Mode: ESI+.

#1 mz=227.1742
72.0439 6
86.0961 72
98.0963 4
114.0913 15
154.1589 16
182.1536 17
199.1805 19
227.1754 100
Composition C12H23N2O2+; not identified further. Likely class: Carboxylic acids and derivatives. Confidence 1.00. Eluted at 5.8 min.
Assigned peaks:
- 72.0439 C3H6NO+
- 86.0961 C5H12N+
- 98.0963 C6H12N+
- 114.0913 C6H12NO+
- 154.1589 C10H20N+ loss of C2H3NO2
- 182.1536 C11H20NO+ loss of CH3NO
- 199.1805 C11H23N2O+ loss of CO
- 227.1754 precursor

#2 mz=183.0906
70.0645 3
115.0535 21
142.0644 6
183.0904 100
C12H11N2+; most likely C12H10N2 as [M+H]+. No structure assigned. Confidence 0.99. Eluted at 4.0 min.
Candidates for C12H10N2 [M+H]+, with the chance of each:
- Harman, Cc1nccc2c1[nH]c1ccccc12, p=0.44
- Marinoquinoline A, Cc1nc2ccccc2c2cc[nH]c12, p=0.07
- not listed, p=0.49
Assigned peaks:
- 115.0535 C9H7+ loss of C3H4N2
- 142.0644 C10H8N+ loss of C2H3N
- 183.0904 precursor

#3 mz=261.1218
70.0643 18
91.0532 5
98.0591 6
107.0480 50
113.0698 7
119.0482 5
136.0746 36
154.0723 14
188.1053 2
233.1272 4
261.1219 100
Level 2: cyclo(tyrosyl-prolyl) | C14H16N2O3 | [M+H]+ | O=C1C(Cc2ccc(O)cc2)N=C(O)C2CCCN12 A positional isomer or stereoisomer could give the same spectrum. (Organic acids and derivatives / Carboxylic acids and derivatives). Eluted at 1.8 min.
Assigned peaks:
- 70.0643 C4H8N+ pyrrolinium (proline/pyrrolidine immonium)
- 91.0532 C7H7+ benzyl/tropylium
- 98.0591 C5H8NO+
- 107.0480 C7H7O+ hydroxybenzyl
- 113.0698 C5H9N2O+
- 119.0482 C8H7O+
- 136.0746 C8H10NO+ tyrosine immonium
- 154.0723 C7H10N2O2+•
- 188.1053 C12H14NO+ loss of C2H3NO2
- 233.1272 C13H17N2O2+ loss of CO
- 261.1219 precursor

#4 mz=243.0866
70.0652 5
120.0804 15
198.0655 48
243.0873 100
C12H11N4O2+; most likely C12H10N4O2 as [M+H]+. No structure assigned. Confidence 0.91. Eluted at 5.2 min.
Assigned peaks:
- 198.0655 C11H8N3O+ loss of CH3NO
- 243.0873 precursor

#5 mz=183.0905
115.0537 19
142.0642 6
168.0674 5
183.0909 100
Composition C12H11N2+; not identified further. Likely class: Harmala alkaloids. Confidence 1.00. Eluted at 4.0 min.
Assigned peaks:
- 115.0537 C9H7+ loss of C3H4N2
- 142.0642 C10H8N+ loss of C2H3N
- 168.0674 C11H8N2+•
- 183.0909 precursor

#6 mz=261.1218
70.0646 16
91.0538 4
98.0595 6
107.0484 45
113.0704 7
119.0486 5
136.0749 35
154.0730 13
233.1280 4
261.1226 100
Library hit: cyclo(tyrosyl-prolyl); C14H16N2O3; [M+H]+; O=C1C(Cc2ccc(O)cc2)N=C(O)C2CCCN12. No standard was run, so an isomer is possible. Belongs to Organic acids and derivatives > Carboxylic acids and derivatives. Eluted at 1.8 min.
Assigned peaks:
- 70.0646 C4H8N+ pyrrolinium (proline/pyrrolidine immonium)
- 91.0538 C7H7+ benzyl/tropylium
- 98.0595 C5H8NO+
- 107.0484 C7H7O+ hydroxybenzyl
- 113.0704 C5H9N2O+
- 119.0486 C8H7O+
- 136.0749 C8H10NO+ tyrosine immonium
- 154.0730 C7H10N2O2+•
- 233.1280 C13H17N2O2+ loss of CO
- 261.1226 precursor

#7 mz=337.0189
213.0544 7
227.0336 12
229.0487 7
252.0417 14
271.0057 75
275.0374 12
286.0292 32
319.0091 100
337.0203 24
C15H13O5S2+; most likely C15H12O5S2 as [M+H]+. No structure assigned. Confidence 0.93. Eluted at 8.5 min.
Assigned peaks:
- 213.0544 C13H9O3+
- 227.0336 C13H7O4+
- 229.0487 C13H9O4+
- 275.0374 C14H11O4S+ loss of CH2OS
- 286.0292 C15H10O4S+•
- 319.0091 C15H11O4S2+ loss of H2O
- 337.0203 precursor

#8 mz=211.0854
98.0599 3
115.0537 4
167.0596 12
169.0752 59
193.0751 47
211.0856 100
1-acetyl beta carboline, CC(=O)c1nccc2c1[nH]c1ccccc12; C13H10N2O, [M+H]+. No standard was run. Likely class: Harmala alkaloids. Confidence 0.93. Eluted at 7.7 min.
Candidates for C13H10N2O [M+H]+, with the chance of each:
- 1-acetyl beta carboline, CC(=O)c1nccc2c1[nH]c1ccccc12, p=0.93
- not listed, p=0.07
Assigned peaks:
- 115.0537 C9H7+ loss of C4H4N2O
- 167.0596 C11H7N2+ loss of C2H4O
- 169.0752 C11H9N2+ loss of C2H2O
- 193.0751 C13H9N2+ loss of H2O
- 211.0856 precursor

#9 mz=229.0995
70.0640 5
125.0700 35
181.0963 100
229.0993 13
C10H17N2O2S+; most likely C10H16N2O2S as [M+H]+. No structure assigned. Confidence 0.98. Eluted at 2.3 min.
Candidates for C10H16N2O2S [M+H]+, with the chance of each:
- cyclo(methionylpropyl), CSCCC1NC(=O)C2CCCN2C1=O, p=0.56
- not listed, p=0.44
Assigned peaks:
- 70.0640 C4H8N+
- 125.0700 C6H9N2O+
- 181.0963 C9H13N2O2+ loss of CH4S
- 229.0993 precursor

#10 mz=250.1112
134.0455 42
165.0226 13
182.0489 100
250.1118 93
C11H16N5S+; most likely C11H15N5S as [M+H]+. No structure assigned. Likely class: Imidazopyrimidines. Confidence 0.97. Eluted at 7.3 min.
Candidates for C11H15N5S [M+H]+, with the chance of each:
- N-(3-methylbut-2-enyl)-2-methylsulfanyl-7H-purin-6-amine, CSc1nc(NCC=C(C)C)c2[nH]cnc2n1, p=0.34
- not listed, p=0.66
Assigned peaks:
- 134.0455 C5H4N5+
- 165.0226 C6H5N4S+ loss of C5H11N
- 182.0489 C6H8N5S+ loss of C5H8
- 250.1118 precursor

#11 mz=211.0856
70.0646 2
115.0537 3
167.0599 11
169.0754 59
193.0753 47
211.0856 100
1-acetyl beta carboline, CC(=O)c1nccc2c1[nH]c1ccccc12; C13H10N2O, [M+H]+. No standard was run. Likely class: Harmala alkaloids. Confidence 0.93. Eluted at 7.6 min.
Candidates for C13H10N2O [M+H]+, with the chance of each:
- 1-acetyl beta carboline, CC(=O)c1nccc2c1[nH]c1ccccc12, p=0.93
- not listed, p=0.07
Assigned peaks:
- 115.0537 C9H7+ loss of C4H4N2O
- 167.0599 C11H7N2+ loss of C2H4O
- 169.0754 C11H9N2+ loss of C2H2O
- 193.0753 C13H9N2+ loss of H2O
- 211.0856 precursor

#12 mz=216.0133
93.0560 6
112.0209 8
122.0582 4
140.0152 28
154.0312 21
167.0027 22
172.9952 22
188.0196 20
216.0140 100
Ion C8H10NO2S2+; neutral C8H9NO2S2, RDBE 5; structure open. Eluted at 5.0 min.
Assigned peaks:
- 93.0560 C6H7N+•
- 112.0209 C5H6NS+
- 122.0582 C7H8NO+ loss of CH2OS2
- 140.0152 C6H6NOS+ loss of C2H4OS
- 154.0312 C7H8NOS+ loss of CH2OS
- 167.0027 C7H5NO2S+•
- 172.9952 C6H7NOS2+•
- 188.0196 C7H10NOS2+ loss of CO
- 216.0140 precursor

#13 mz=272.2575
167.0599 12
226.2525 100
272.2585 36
Composition C16H34NO2+; not identified further. Confidence 1.00. Eluted at 10.7 min.
Assigned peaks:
- 226.2525 C15H32N+ loss of CH2O2
- 272.2585 precursor

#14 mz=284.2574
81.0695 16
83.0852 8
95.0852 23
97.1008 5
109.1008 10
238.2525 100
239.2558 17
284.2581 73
C17H34NO2+; most likely C17H33NO2 as [M+H]+. No structure assigned. Confidence 0.96. Eluted at 10.6 min.
Candidates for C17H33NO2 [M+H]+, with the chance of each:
- CCCCCCCCCCCC1CCCC(C(=O)O)N1 (in silico), p=0.09
- CCCCCCC=CCCCCCCCC(N)C(=O)O (in silico), p=0.08
- 5-dodecylpyrrolidine-2-carboxylic acid, CCCCCCCCCCCCC1CCC(C(=O)O)N1, p=0.08
- not listed, p=0.75
Assigned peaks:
- 81.0695 C6H9+
- 83.0852 C6H11+
- 95.0852 C7H11+
- 97.1008 C7H13+
- 109.1008 C8H13+
- 238.2525 C16H32N+ loss of CH2O2
- 284.2581 precursor

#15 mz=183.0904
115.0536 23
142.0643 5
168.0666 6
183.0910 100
Harman, Cc1nccc2c1[nH]c1ccccc12; C12H10N2, [M+H]+. No standard was run. Likely class: Harmala alkaloids. Confidence 0.92. Eluted at 3.7 min.
Candidates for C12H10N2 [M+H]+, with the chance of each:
- Harman, Cc1nccc2c1[nH]c1ccccc12, p=0.92
- not listed, p=0.08
Assigned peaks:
- 115.0536 C9H7+ loss of C3H4N2
- 142.0643 C10H8N+ loss of C2H3N
- 168.0666 C11H8N2+•
- 183.0910 precursor

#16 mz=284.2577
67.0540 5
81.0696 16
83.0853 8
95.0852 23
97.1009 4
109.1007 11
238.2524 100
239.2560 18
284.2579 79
C17H34NO2+; most likely C17H33NO2 as [M+H]+. No structure assigned. Confidence 0.96. Eluted at 10.6 min.
Candidates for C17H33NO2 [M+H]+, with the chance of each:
- CCCCCCCCCCCC1CCCC(C(=O)O)N1 (in silico), p=0.09
- CCCCCCC=CCCCCCCCC(N)C(=O)O (in silico), p=0.08
- 5-dodecylpyrrolidine-2-carboxylic acid, CCCCCCCCCCCCC1CCC(C(=O)O)N1, p=0.08
- not listed, p=0.75
Assigned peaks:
- 67.0540 C5H7+
- 81.0696 C6H9+
- 83.0853 C6H11+
- 95.0852 C7H11+
- 97.1009 C7H13+
- 109.1007 C8H13+
- 238.2524 C16H32N+ loss of CH2O2
- 284.2579 precursor

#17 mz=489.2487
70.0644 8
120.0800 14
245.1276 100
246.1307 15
Composition C28H33N4O4+; not identified further. Likely class: Carboxylic acids and derivatives. Confidence 1.00. Eluted at 4.6 min.
Assigned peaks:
- 70.0644 C4H8N+
- 120.0800 C8H10N+
- 245.1276 C14H17N2O2+

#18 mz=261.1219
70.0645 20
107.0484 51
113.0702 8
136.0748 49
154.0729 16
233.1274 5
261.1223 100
C14H16N2O3, seen as [M+H]+. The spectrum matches cyclo(tyrosyl-prolyl), O=C1C(Cc2ccc(O)cc2)N=C(O)C2CCCN12 (MSI level 2). (Organic acids and derivatives / Carboxylic acids and derivatives). Eluted at 2.1 min.
Assigned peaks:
- 70.0645 C4H8N+ pyrrolinium (proline/pyrrolidine immonium)
- 107.0484 C7H7O+ hydroxybenzyl
- 113.0702 C5H9N2O+
- 136.0748 C8H10NO+ tyrosine immonium
- 154.0729 C7H10N2O2+•
- 233.1274 C13H17N2O2+ loss of CO
- 261.1223 precursor

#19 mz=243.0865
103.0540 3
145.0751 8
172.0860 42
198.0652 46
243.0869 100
lumichrome, Cc1cc2nc3[nH]c(=O)[nH]c(=O)c3nc2cc1C; C12H10N4O2, [M+H]+. No standard was run. Likely class: Pteridines and derivatives. Confidence 0.94. Eluted at 5.4 min.
Candidates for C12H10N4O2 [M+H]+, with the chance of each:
- lumichrome, Cc1cc2nc3[nH]c(=O)[nH]c(=O)c3nc2cc1C, p=0.94
- not listed, p=0.06
Assigned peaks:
- 103.0540 C8H7+
- 145.0751 C9H9N2+ loss of C3H2N2O2
- 172.0860 C10H10N3+ loss of C2HNO2
- 198.0652 C11H8N3O+ loss of CH3NO
- 243.0869 precursor

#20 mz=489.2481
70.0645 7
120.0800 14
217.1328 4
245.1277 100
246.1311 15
Composition C28H33N4O4+; not identified further. Likely class: Carboxylic acids and derivatives. Confidence 1.00. Eluted at 4.5 min.
Assigned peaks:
- 70.0645 C4H8N+
- 120.0800 C8H10N+
- 217.1328 C13H17N2O+
- 245.1277 C14H17N2O2+

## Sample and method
Species: Burkholderia cenocepacia
Mass spectrometer: impact II
Preparation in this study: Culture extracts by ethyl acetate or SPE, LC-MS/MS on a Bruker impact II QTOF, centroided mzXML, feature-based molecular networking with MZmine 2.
Time: 48 h
Medium: LB
Strain: C5424
Extract: ethyl acetate
Study: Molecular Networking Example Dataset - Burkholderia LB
